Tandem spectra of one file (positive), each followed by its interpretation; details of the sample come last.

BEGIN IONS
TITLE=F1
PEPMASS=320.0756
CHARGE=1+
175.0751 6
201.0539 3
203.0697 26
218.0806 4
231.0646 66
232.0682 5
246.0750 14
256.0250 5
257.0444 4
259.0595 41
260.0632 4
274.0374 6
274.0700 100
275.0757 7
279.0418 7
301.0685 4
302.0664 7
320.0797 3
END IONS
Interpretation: C15H14NO7+; most likely C15H13NO7 as [M+H]+. No structure assigned. Estimated probability 0.96. tR 2.5 min.
Peak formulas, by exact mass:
175.0751 C11H11O2+ (loss of C4H3NO5)
203.0697 C12H11O3+ (loss of C3H3NO4)
218.0806 C12H12NO3+ (loss of C3H2O4)
231.0646 C13H11O4+ (loss of C2H3NO3)
246.0750 C13H12NO4+ (loss of C2H2O3)
257.0444 C14H9O5+ (loss of CH5NO2)
259.0595 C14H11O5+ (loss of CH3NO2)
274.0700 C14H12NO5+ (loss of CH2O2)

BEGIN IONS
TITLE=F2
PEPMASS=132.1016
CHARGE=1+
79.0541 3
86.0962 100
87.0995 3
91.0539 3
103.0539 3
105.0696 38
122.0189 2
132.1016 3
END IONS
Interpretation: C6H14NO2+; most likely C6H13NO2 as [M+H]+. No structure assigned. Likely class: Carboxylic acids and derivatives. Estimated probability 1.00. tR 2.5 min.
Peak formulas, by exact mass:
86.0962 C5H12N+ (loss of CH2O2)
132.1016 C6H14NO2+ precursor
Chance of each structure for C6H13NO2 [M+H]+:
Leucine, CC(C)CC(N)C(=O)O, p=0.15
Isoleucine, CCC(C)C(N)C(=O)O, p=0.04
Norleucine, CCCCC(N)C(=O)O, p=0.04
none of these, p=0.77

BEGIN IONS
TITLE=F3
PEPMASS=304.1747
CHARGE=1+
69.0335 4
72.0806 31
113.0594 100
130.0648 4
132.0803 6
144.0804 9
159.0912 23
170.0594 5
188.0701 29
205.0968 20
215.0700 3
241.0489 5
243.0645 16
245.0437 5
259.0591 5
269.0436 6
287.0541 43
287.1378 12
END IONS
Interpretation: Composition C14H26NO6+; not identified further. Estimated probability 0.94. tR 2.6 min.
Peak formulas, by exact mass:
69.0335 C4H5O+
113.0594 C6H9O2+ (loss of C8H17NO4)
188.0701 C11H10NO2+ (loss of C3H16O4)

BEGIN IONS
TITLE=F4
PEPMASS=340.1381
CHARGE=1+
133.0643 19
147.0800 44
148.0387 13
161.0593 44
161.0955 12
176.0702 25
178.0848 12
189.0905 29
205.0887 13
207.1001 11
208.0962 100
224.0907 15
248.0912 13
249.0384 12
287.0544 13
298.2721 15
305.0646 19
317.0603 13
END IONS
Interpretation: C16H22NO7+; most likely C16H21NO7 as [M+H]+. No structure assigned. Estimated probability 0.96. tR 2.6 min.
Peak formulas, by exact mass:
133.0643 C9H9O+
147.0800 C10H11O+ (loss of C6H11NO6)
148.0387 C8H6NO2+ (loss of C8H16O5)
161.0593 C10H9O2+ (loss of C6H13NO5)
161.0955 C11H13O+ (loss of C5H9NO6)
176.0702 C10H10NO2+ (loss of C6H12O5)
178.0848 C10H12NO2+ (loss of C6H10O5)
189.0905 C12H13O2+ (loss of C4H9NO5)
205.0887 C15H11N+•
207.1001 C12H15O3+ (loss of C4H7NO4)
208.0962 C11H14NO3+ (loss of C5H8O4)
224.0907 C11H14NO4+ (loss of C5H8O3)
248.0912 C13H14NO4+ (loss of C3H8O3)

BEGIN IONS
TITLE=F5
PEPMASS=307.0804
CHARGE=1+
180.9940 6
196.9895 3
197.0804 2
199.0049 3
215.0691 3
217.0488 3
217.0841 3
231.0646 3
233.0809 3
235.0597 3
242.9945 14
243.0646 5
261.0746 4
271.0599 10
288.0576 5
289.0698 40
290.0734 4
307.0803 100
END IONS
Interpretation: C15H15O7+; most likely C15H14O7 as [M+H]+. No structure assigned. Estimated probability 0.90. tR 2.6 min.
Peak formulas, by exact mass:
215.0691 C13H11O3+ (loss of C2H4O4)
217.0488 C12H9O4+ (loss of C3H6O3)
231.0646 C13H11O4+ (loss of C2H4O3)
233.0809 C13H13O4+ (loss of C2H2O3)
235.0597 C12H11O5+ (loss of C3H4O2)
243.0646 C14H11O4+ (loss of CH2O2 + H2O)
261.0746 C14H13O5+ (loss of CH2O2)
271.0599 C15H11O5+ (loss of 2 H2O)
289.0698 C15H13O6+ (loss of H2O)
307.0803 C15H15O7+ precursor

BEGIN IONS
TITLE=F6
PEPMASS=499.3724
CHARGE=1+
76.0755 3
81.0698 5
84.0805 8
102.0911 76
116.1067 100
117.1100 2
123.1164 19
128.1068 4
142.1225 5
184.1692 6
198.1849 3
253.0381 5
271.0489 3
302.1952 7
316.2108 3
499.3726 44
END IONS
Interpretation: C27H51N2O6+; most likely C27H50N2O6 as [M+H]+. No structure assigned. Estimated probability 0.97. tR 2.6 min.
Peak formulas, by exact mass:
81.0698 C6H9+
84.0805 C5H10N+
102.0911 C5H12NO+
116.1067 C6H14NO+
123.1164 C9H15+
128.1068 C7H14NO+
142.1225 C8H16NO+
184.1692 C11H22NO+
302.1952 C15H28NO5+ (loss of C12H23NO)
499.3726 C27H51N2O6+ precursor

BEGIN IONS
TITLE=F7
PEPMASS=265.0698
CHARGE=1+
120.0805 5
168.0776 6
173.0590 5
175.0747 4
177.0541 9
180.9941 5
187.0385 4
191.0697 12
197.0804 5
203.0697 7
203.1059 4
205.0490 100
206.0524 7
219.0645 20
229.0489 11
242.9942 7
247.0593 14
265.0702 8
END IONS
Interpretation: C13H13O6+; most likely C13H12O6 as [M+H]+. No structure assigned. Estimated probability 0.89. tR 2.7 min.
Peak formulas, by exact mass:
173.0590 C11H9O2+ (loss of C2H4O4)
175.0747 C11H11O2+ (loss of C2H2O4)
177.0541 C10H9O3+ (loss of C3H4O3)
187.0385 C11H7O3+ (loss of C2H6O3)
191.0697 C11H11O3+ (loss of C2H2O3)
203.0697 C12H11O3+ (loss of CH2O3)
205.0490 C11H9O4+ (loss of C2H4O2)
219.0645 C12H11O4+ (loss of CH2O2)
229.0489 C13H9O4+ (loss of 2 H2O)
247.0593 C13H11O5+ (loss of H2O)
265.0702 C13H13O6+ precursor

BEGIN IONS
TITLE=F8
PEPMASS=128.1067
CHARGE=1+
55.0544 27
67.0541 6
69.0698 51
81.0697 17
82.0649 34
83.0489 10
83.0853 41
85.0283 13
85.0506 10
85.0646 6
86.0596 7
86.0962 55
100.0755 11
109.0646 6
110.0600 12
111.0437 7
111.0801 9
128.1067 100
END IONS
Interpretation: Composition C7H14NO+; not identified further. Estimated probability 1.00. tR 2.7 min.
Peak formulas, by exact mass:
55.0544 C4H7+ (loss of C3H7NO)
67.0541 C5H7+ (loss of C2H7NO)
69.0698 C5H9+ (loss of C2H5NO)
81.0697 C6H9+ (loss of CH5NO)
82.0649 C5H8N+ (loss of C2H6O)
83.0489 C5H7O+ (loss of C2H7N)
83.0853 C6H11+ (loss of CH3NO)
85.0646 C5H9O+ (loss of C2H5N)
86.0596 C4H8NO+ (loss of C3H6)
86.0962 C5H12N+ (loss of C2H2O)
100.0755 C5H10NO+ (loss of C2H4)
111.0801 C7H11O+ (loss of NH3)
128.1067 C7H14NO+ precursor
Chance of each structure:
3-Amino-5-methylhexanoic acid, CC(C)CC(N)CC(=O)O as [M+H-H2O]+, p=0.24
4-butylazetidin-2-one, CCCCC1CC(=O)N1 as [M+H]+, p=0.05
3-Amino-4-methylhexanoic acid, CCC(C)C(N)CC(=O)O as [M+H-H2O]+, p=0.04
4-(2-methylpropyl)azetidin-2-one, CC(C)CC1CC(=O)N1 as [M+H]+, p=0.03
none of these, p=0.64

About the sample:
Species: Alternaria
MS platform: Q Exactive
Preparation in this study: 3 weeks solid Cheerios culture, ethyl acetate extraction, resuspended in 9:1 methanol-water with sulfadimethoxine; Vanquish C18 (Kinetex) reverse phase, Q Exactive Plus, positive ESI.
Sample: material: fungal culture extract; method: C18 reverse phase, positive ESI, Q Exactive; time: 3 weeks; extract: ethyl acetate
Project: Chemical and Genetic Fungal Diversity
Tags: LCMS, ALTERNARIA
MassIVE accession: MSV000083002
